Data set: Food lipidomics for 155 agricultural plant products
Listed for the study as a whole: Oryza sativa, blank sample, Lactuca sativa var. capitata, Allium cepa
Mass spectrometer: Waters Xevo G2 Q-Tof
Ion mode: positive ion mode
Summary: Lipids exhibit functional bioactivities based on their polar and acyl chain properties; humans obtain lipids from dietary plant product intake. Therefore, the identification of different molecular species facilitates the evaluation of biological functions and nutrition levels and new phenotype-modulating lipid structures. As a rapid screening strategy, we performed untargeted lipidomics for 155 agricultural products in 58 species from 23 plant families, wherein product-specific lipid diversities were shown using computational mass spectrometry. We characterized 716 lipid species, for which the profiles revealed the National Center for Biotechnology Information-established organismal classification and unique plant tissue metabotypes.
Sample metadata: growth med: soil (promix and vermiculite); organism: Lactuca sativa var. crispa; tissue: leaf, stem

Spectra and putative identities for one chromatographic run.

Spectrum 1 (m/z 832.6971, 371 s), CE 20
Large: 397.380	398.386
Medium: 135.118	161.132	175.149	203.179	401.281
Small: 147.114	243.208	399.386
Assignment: Sitoindoside I, C51H90O7, [M+NH4]+, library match (level 2). SMILES CCCCCCCCCCCCCCCC(=O)OCC1OC(OC2CCC3(C)C(=CCC4C3CCC3(C)C(C(C)CCC(CC)C(C)C)CCC43)C2)C(O)C(O)C1O Chain isomers are possible.
Peak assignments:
  397.380: C29H49+
  243.208: C18H27+
  203.179: C15H23+
  175.149: C13H19+
  161.132: C12H17+
  135.118: C10H15+

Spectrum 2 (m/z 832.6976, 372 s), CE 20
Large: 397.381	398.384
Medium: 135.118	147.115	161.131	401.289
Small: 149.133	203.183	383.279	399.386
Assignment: [M+NH4]+, C51H90O7, CCCCCCCCCCCCCCCC(=O)OCC1OC(OC2CCC3(C)C(=CCC4C3CCC3(C)C(C(C)CCC(CC)C(C)C)CCC43)C2)C(O)C(O)C1O, Sitoindoside I [level 2] Branching and double-bond position are not determined by this spectrum.
Peak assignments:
  401.289: C22H41O6+
  397.381: C29H49+
  383.279: C22H39O5+
  161.131: C12H17+
  149.133: C11H17+
  135.118: C10H15+

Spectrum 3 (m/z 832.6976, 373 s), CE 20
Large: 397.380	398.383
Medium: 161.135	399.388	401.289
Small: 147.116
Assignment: Level 2: Sitoindoside I | C51H90O7 | [M+NH4]+ | CCCCCCCCCCCCCCCC(=O)OCC1OC(OC2CCC3(C)C(=CCC4C3CCC3(C)C(C(C)CCC(CC)C(C)C)CCC43)C2)C(O)C(O)C1O Chain isomers are possible.
Peak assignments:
  401.289: C22H41O6+
  397.380: C29H49+
  147.116: C11H15+

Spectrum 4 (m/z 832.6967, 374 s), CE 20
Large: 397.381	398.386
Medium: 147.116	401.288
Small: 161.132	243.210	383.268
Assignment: Sitoindoside I, C51H90O7, [M+NH4]+, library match (level 2). SMILES CCCCCCCCCCCCCCCC(=O)OCC1OC(OC2CCC3(C)C(=CCC4C3CCC3(C)C(C(C)CCC(CC)C(C)C)CCC43)C2)C(O)C(O)C1O Branching and double-bond position are not determined by this spectrum. (Lipids and lipid-like molecules > Steroids and steroid derivatives).
Peak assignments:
  397.381: C29H49+
  243.210: C18H27+
  161.132: C12H17+
  147.116: C11H15+

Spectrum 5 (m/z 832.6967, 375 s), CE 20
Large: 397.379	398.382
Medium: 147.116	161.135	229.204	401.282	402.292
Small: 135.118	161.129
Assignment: C51H90O7, [M+NH4]+: Sitoindoside I or an isomer (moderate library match). CCCCCCCCCCCCCCCC(=O)OCC1OC(OC2CCC3(C)C(=CCC4C3CCC3(C)C(C(C)CCC(CC)C(C)C)CCC43)C2)C(O)C(O)C1O Chain, branch and double-bond positions are not determined.
Peak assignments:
  397.379: C29H49+
  147.116: C11H15+

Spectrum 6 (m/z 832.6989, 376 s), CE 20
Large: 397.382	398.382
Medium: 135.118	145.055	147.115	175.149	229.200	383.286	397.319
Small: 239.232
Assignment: Ion formula C51H94NO7+; adduct and structure open. Likely class: Steroids and steroid derivatives. (p = 0.95).
Peak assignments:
  398.382: C28H48N+
  397.382: C29H49+
  175.149: C13H19+
  147.115: C11H15+
  135.118: C10H15+

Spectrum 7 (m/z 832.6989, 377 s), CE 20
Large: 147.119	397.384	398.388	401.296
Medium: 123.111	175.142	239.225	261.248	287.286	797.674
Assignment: Ion formula C51H94NO7+; adduct and structure open. Likely class: Steroids and steroid derivatives. (p = 0.92).
Peak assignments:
  397.384: C29H49+

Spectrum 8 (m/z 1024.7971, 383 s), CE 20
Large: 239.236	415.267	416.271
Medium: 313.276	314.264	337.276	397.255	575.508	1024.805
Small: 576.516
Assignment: Likely formula C59H106O12 ([M+NH4]+, ion C59H110NO12+). Likely class: Organooxygen compounds. (p = 0.95).
Structure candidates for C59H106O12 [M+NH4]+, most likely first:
  CCCCCC=CCC=CCCCCCCCC(=O)OCC(COC1OC(C(=O)O)C(O)C(O)C1OC(=O)CCCCCCCCCCCCCCC)OC(=O)CCCCCCCCCCCCCCC: 0.50
  CCCCCC=CCC=CCCCCCCCC(=O)OC(COC(=O)CCCCCCCCCCCCCCC)COC1OC(C(=O)O)C(O)C(O)C1OC(=O)CCCCCCCCCCCCCCC (in silico): 0.03
  not listed: 0.47
Peak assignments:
  1024.805: C59H110NO12+ (precursor)
  576.516: C33H70NO6+
  575.508: C37H67O4+
  337.276: C21H37O3+
  313.276: C19H37O3+
  239.236: C16H31O+

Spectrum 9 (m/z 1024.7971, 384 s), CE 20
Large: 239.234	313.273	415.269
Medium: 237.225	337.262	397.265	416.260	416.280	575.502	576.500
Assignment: Likely formula C59H106O12 ([M+NH4]+, ion C59H110NO12+). (p = 0.93).
Structure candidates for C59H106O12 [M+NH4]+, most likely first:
  CCCCCC=CCC=CCCCCCCCC(=O)OCC(COC1OC(C(=O)O)C(O)C(O)C1OC(=O)CCCCCCCCCCCCCCC)OC(=O)CCCCCCCCCCCCCCC: 0.50
  CCCCCC=CCC=CCCCCCCCC(=O)OC(COC(=O)CCCCCCCCCCCCCCC)COC1OC(C(=O)O)C(O)C(O)C1OC(=O)CCCCCCCCCCCCCCC (in silico): 0.03
  not listed: 0.47
Peak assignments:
  576.500: C36H66NO4+
  575.502: C37H67O4+
  416.280: C25H38NO4+
  415.269: C22H39O7+
  313.273: C19H37O3+

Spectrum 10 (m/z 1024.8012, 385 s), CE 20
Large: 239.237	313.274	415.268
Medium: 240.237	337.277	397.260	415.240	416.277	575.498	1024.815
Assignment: Likely formula C59H106O12 ([M+NH4]+, ion C59H110NO12+). Likely class: Organooxygen compounds. (p = 0.95).
Structure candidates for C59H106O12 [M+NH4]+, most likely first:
  CCCCCC=CCC=CCCCCCCCC(=O)OCC(COC1OC(C(=O)O)C(O)C(O)C1OC(=O)CCCCCCCCCCCCCCC)OC(=O)CCCCCCCCCCCCCCC: 0.50
  CCCCCC=CCC=CCCCCCCCC(=O)OC(COC(=O)CCCCCCCCCCCCCCC)COC1OC(C(=O)O)C(O)C(O)C1OC(=O)CCCCCCCCCCCCCCC (in silico): 0.03
  not listed: 0.47
Peak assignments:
  575.498: C37H67O4+
  415.268: C22H39O7+
  415.240: C32H31+
  397.260: C22H37O6+
  313.274: C19H37O3+
  239.237: C16H31O+

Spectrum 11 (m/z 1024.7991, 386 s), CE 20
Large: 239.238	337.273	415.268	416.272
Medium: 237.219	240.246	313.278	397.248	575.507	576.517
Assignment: Likely formula C59H106O12 ([M+NH4]+, ion C59H110NO12+). Likely class: Organooxygen compounds. (p = 0.94).
Structure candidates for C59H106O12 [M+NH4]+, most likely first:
  CCCCCC=CCC=CCCCCCCCC(=O)OCC(COC1OC(C(=O)O)C(O)C(O)C1OC(=O)CCCCCCCCCCCCCCC)OC(=O)CCCCCCCCCCCCCCC: 0.50
  CCCCCC=CCC=CCCCCCCCC(=O)OC(COC(=O)CCCCCCCCCCCCCCC)COC1OC(C(=O)O)C(O)C(O)C1OC(=O)CCCCCCCCCCCCCCC (in silico): 0.03
  not listed: 0.47
Peak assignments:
  576.517: C33H70NO6+
  575.507: C37H67O4+
  415.268: C22H39O7+
  337.273: C21H37O3+
  239.238: C16H31O+
  237.219: C16H29O+

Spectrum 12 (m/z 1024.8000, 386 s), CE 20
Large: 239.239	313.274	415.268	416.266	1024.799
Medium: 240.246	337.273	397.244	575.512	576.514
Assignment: Ion formula C59H110NO12+; adduct and structure open. Likely class: Organooxygen compounds. (p = 0.96).
Peak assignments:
  1024.799: C59H110NO12+ (precursor)
  416.266: C21H38NO7+
  415.268: C22H39O7+
  397.244: C18H37O9+
  337.273: C21H37O3+
  313.274: C19H37O3+
  239.239: C16H31O+

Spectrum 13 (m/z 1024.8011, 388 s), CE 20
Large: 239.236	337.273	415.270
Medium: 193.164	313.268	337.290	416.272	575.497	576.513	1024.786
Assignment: Likely formula C59H106O12 ([M+NH4]+, ion C59H110NO12+). (p = 0.92).
Structure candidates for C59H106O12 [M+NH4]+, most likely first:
  CCCCCC=CCC=CCCCCCCCC(=O)OCC(COC1OC(C(=O)O)C(O)C(O)C1OC(=O)CCCCCCCCCCCCCCC)OC(=O)CCCCCCCCCCCCCCC: 0.30
  not listed: 0.70
Peak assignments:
  415.270: C22H39O7+
  337.290: C25H37+
  337.273: C21H37O3+
  239.236: C16H31O+

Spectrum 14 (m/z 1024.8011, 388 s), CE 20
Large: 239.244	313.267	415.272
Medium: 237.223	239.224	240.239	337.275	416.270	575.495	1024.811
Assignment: Ion formula C59H110NO12+; adduct and structure open. (p = 0.96).
Peak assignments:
  1024.811: C59H110NO12+ (precursor)
  337.275: C21H37O3+
  237.223: C16H29O+

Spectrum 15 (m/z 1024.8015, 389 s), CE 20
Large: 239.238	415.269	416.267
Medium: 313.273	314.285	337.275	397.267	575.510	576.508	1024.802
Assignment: Ion formula C59H110NO12+; adduct and structure open. (p = 0.96).
Peak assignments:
  1024.802: C59H110NO12+ (precursor)
  416.267: C21H38NO7+
  415.269: C22H39O7+
  337.275: C21H37O3+
  314.285: C22H36N+
  313.273: C19H37O3+
  239.238: C16H31O+

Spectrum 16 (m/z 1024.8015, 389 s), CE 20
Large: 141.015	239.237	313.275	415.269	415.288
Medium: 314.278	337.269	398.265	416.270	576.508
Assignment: Ion formula C59H110NO12+; adduct and structure open. Likely class: Organooxygen compounds. (p = 0.96).
Peak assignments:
  415.269: C22H39O7+
  313.275: C19H37O3+
  239.237: C16H31O+

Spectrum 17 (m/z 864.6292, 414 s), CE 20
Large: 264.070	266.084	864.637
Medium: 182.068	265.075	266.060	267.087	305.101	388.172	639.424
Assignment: Not annotated.

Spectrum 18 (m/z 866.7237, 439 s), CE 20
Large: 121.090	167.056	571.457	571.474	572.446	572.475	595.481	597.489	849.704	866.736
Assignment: Ion formula C55H96NO6+; adduct and structure open. Likely class: Glycerolipids. (p = 0.96).
Peak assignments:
  849.704: C55H93O6+ loss of NH3
  597.489: C39H65O4+
  571.474: C37H63O4+
  167.056: C5H11O6+

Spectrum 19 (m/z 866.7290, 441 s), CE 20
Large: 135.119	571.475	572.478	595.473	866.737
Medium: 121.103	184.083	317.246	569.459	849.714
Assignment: Likely formula C55H92O6 ([M+NH4]+, ion C55H96NO6+). (p = 0.90).
Peak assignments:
  595.473: C39H63O4+
  571.475: C37H63O4+
  569.459: C37H61O4+
  317.246: C21H33O2+

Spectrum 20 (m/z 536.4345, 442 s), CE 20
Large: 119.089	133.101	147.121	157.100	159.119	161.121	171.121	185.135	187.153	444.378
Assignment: Not annotated.

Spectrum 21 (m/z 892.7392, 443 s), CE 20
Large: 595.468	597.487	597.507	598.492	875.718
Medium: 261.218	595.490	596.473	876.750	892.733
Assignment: triacylglycerol; TG 54:8; C57H94O6; [M+NH4]+.
Peak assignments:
  892.733: C57H98NO6+ (precursor)
  875.718: C57H95O6+ loss of NH3
  597.507: C36H69O6+
  597.487: C39H65O4+
  595.490: C36H67O6+
  595.468: C39H63O4+

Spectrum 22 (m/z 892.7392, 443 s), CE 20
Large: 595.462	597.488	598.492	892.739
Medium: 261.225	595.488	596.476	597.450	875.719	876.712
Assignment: Ion formula C57H98NO6+; adduct and structure open. (p = 0.99).
Peak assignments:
  892.739: C57H98NO6+ (precursor)
  876.712: C56H94NO6+ loss of CH4
  875.719: C57H95O6+ loss of NH3
  597.488: C39H65O4+
  597.450: C38H61O5+
  595.488: C36H67O6+

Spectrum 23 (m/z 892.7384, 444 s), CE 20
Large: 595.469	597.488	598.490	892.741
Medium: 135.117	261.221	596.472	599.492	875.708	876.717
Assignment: triacylglycerol; TG 54:8; C57H94O6; [M+NH4]+. Sum composition; the individual chains are not resolved.
Peak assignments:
  892.741: C57H98NO6+ (precursor)
  875.708: C57H95O6+ loss of NH3
  597.488: C39H65O4+
  595.469: C39H63O4+
  261.221: C18H29O+
  135.117: C10H15+

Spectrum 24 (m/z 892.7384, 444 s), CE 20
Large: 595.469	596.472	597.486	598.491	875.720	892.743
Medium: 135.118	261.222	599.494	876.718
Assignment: Ion formula C57H98NO6+; adduct and structure open. Likely class: Glycerolipids. (p = 0.99).
Peak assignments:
  892.743: C57H98NO6+ (precursor)
  875.720: C57H95O6+ loss of NH3
  597.486: C39H65O4+
  595.469: C39H63O4+
  261.222: C18H29O+
  135.118: C10H15+

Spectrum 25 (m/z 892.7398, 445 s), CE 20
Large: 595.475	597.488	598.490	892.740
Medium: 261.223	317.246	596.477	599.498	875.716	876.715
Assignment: Lipid: TG 54:8 (C57H94O6, [M+NH4]+). Sum composition; the individual chains are not resolved.
Peak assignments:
  892.740: C57H98NO6+ (precursor)
  876.715: C56H94NO6+ loss of CH4
  875.716: C57H95O6+ loss of NH3
  599.498: C39H67O4+
  597.488: C39H65O4+
  595.475: C39H63O4+
  317.246: C21H33O2+
  261.223: C18H29O+

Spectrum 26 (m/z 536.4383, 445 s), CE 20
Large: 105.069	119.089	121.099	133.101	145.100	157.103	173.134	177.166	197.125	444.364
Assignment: Not annotated.

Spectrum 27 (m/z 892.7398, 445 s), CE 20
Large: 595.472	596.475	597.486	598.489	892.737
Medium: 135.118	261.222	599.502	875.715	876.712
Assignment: Lipid: TG 54:8 (C57H94O6, [M+NH4]+).
Peak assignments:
  892.737: C57H98NO6+ (precursor)
  876.712: C56H94NO6+ loss of CH4
  875.715: C57H95O6+ loss of NH3
  599.502: C39H67O4+
  597.486: C39H65O4+
  595.472: C39H63O4+
  261.222: C18H29O+
  135.118: C10H15+

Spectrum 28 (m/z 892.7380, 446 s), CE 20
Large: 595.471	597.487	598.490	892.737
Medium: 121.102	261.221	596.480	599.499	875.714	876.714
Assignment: triacylglycerol; TG 54:8; C57H94O6; [M+NH4]+. Sum composition; the individual chains are not resolved.
Peak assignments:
  892.737: C57H98NO6+ (precursor)
  876.714: C56H94NO6+ loss of CH4
  875.714: C57H95O6+ loss of NH3
  599.499: C39H67O4+
  597.487: C39H65O4+
  595.471: C39H63O4+
  261.221: C18H29O+

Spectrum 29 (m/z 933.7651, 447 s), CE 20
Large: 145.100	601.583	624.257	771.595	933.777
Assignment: Ion formula C59H101N2O6+; adduct and structure open. This ion alone may not settle the call. (p = 0.90).
Peak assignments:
  601.583: C36H77N2O4+
  145.100: C11H13+

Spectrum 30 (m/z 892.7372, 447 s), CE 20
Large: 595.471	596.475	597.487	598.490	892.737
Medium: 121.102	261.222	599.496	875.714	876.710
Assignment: Lipid: TG 54:8 (C57H94O6, [M+NH4]+).
Peak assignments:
  892.737: C57H98NO6+ (precursor)
  876.710: C56H94NO6+ loss of CH4
  875.714: C57H95O6+ loss of NH3
  597.487: C39H65O4+
  595.471: C39H63O4+
  261.222: C18H29O+

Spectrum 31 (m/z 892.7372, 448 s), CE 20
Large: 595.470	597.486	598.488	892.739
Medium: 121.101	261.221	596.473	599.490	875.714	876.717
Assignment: Ion formula C57H98NO6+; adduct and structure open. Likely class: Glycerolipids. (p = 0.99).
Peak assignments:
  892.739: C57H98NO6+ (precursor)
  875.714: C57H95O6+ loss of NH3
  597.486: C39H65O4+
  595.470: C39H63O4+
  261.221: C18H29O+

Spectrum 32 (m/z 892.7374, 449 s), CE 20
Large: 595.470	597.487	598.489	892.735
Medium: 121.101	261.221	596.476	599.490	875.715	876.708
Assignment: Ion formula C57H98NO6+; adduct and structure open. Likely class: Glycerolipids. (p = 0.99).
Peak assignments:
  892.735: C57H98NO6+ (precursor)
  876.708: C56H94NO6+ loss of CH4
  875.715: C57H95O6+ loss of NH3
  597.487: C39H65O4+
  595.470: C39H63O4+
  261.221: C18H29O+

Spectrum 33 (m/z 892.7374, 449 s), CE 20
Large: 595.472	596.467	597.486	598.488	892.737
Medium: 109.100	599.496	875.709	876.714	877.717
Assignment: Ion formula C57H98NO6+; adduct and structure open. Likely class: Glycerolipids. (p = 0.99).
Peak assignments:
  892.737: C57H98NO6+ (precursor)
  876.714: C56H94NO6+ loss of CH4
  875.709: C57H95O6+ loss of NH3
  597.486: C39H65O4+
  596.467: C38H62NO4+
  595.472: C39H63O4+

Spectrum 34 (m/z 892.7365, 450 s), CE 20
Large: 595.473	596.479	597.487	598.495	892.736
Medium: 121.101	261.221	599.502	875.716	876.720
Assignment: triacylglycerol; TG 54:8; C57H94O6; [M+NH4]+. Only the total of carbons and double bonds is known.
Peak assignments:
  892.736: C57H98NO6+ (precursor)
  875.716: C57H95O6+ loss of NH3
  599.502: C39H67O4+
  597.487: C39H65O4+
  595.473: C39H63O4+
  261.221: C18H29O+

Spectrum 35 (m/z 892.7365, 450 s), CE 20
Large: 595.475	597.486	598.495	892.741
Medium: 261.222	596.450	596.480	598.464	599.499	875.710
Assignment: Lipid: TG 54:8 (C57H94O6, [M+NH4]+).
Peak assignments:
  892.741: C57H98NO6+ (precursor)
  875.710: C57H95O6+ loss of NH3
  597.486: C39H65O4+
  595.475: C39H63O4+
  261.222: C18H29O+

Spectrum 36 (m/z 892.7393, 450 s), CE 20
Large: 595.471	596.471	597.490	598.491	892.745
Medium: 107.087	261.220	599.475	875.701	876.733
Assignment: Ion formula C57H98NO6+; adduct and structure open. Likely class: Glycerolipids. (p = 0.99).
Peak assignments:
  892.745: C57H98NO6+ (precursor)
  597.490: C39H65O4+
  596.471: C38H62NO4+
  595.471: C39H63O4+
  261.220: C18H29O+
  107.087: C8H11+

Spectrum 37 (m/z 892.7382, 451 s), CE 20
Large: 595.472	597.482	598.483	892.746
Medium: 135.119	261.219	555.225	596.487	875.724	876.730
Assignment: Ion formula C57H98NO6+; adduct and structure open. Likely class: Glycerolipids. (p = 0.99).
Peak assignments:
  892.746: C57H98NO6+ (precursor)
  597.482: C39H65O4+
  596.487: C35H66NO6+
  595.472: C39H63O4+
  261.219: C18H29O+

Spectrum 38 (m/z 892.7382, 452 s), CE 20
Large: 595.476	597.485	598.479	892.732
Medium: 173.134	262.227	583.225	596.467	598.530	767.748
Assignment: Ion formula C57H98NO6+; adduct and structure open. Likely class: Glycerolipids. (p = 0.94).
Peak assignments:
  892.732: C57H98NO6+ (precursor)
  767.748: C56H95+ loss of CH3NO6
  598.530: C43H68N+
  598.479: C38H64NO4+
  597.485: C39H65O4+
  596.467: C38H62NO4+
  595.476: C39H63O4+
